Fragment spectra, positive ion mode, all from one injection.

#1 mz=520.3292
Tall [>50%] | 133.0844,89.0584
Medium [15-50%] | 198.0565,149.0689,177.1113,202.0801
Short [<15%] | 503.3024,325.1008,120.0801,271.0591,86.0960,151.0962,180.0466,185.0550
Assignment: Ion formula C22H50NO12+; adduct and structure open. Retention time: 3.7 min.
Fragment ions: 503.3024 C22H47O12+ (NH3 lost); 177.1113 C8H17O4+; 151.0962 C6H15O4+; 133.0844 C6H13O3+; 89.0584 C4H9O2+

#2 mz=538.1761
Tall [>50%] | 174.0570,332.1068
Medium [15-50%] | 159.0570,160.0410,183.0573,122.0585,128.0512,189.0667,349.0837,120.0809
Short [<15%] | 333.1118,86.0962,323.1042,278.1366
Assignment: Ion C23H32N5O6S2+, likely [M+H]+ of C23H31N5O6S2; structure open. Retention time: 3.8 min.
Fragment ions: 323.1042 C15H19N2O4S+; 183.0573 C8H11N2OS+; 174.0570 C7H12NO2S+; 160.0410 C6H10NO2S+; 159.0570 C6H11N2OS+; 128.0512 C6H10NS+; 122.0585 C7H8NO+; 120.0809 C8H10N+; 86.0962 C5H12N+
Ranked candidates for C23H31N5O6S2 [M+H]+: CC1(C)SC(CNC(=O)C2N3C(=O)C(NC(=O)C(N)c4ccc(O)cc4)C3SC2(C)C)NC1C(=O)O (in silico): 0.23; not listed: 0.77

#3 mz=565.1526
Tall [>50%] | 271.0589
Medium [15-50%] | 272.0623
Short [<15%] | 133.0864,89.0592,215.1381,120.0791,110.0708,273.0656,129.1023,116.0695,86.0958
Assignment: Ion formula C26H29O14+; adduct and structure open. Retention time: 3.8 min.
Fragment ions: 271.0589 C15H11O5+; 133.0864 C6H13O3+; 89.0592 C4H9O2+
Ranked candidates for C26H28O14 [M+H]+: Apiin, O=c1cc(-c2ccc(O)cc2)oc2cc(OC3OC(CO)C(O)C(O)C3OC3OCC(O)(CO)C3O)cc(O)c12: 0.11; not listed: 0.89

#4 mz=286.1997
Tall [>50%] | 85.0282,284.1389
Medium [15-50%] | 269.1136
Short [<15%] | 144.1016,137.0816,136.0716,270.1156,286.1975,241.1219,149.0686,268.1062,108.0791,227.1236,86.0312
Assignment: Ion formula C15H28NO4+; adduct and structure open. Class: Fatty Acyls. Retention time: 4.2 min.
Fragment ions: 286.1975 precursor; 144.1016 C7H14NO2+; 137.0816 C5H13O4+; 108.0791 C7H10N+; 85.0282 C4H5O2+

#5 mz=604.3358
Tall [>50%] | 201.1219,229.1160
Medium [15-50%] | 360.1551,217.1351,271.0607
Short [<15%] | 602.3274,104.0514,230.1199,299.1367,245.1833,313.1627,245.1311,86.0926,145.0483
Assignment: Ion C27H50N5O8S+, likely [M+H]+ of C27H49N5O8S; structure open. Class: Carboxylic acids and derivatives. Retention time: 4.5 min.
Fragment ions: 229.1160 C10H17N2O4+; 217.1351 C10H21N2OS+; 201.1219 C9H17N2O3+; 145.0483 C6H9O4+; 104.0514 C4H10NS+

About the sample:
Organism or sample type: Acinonyx jubatus
Acquired on: maXis
Material: feces
Method: C18 positive ESI maXis
Health: healthy
Treatment: original diet (Special Beef)
Title: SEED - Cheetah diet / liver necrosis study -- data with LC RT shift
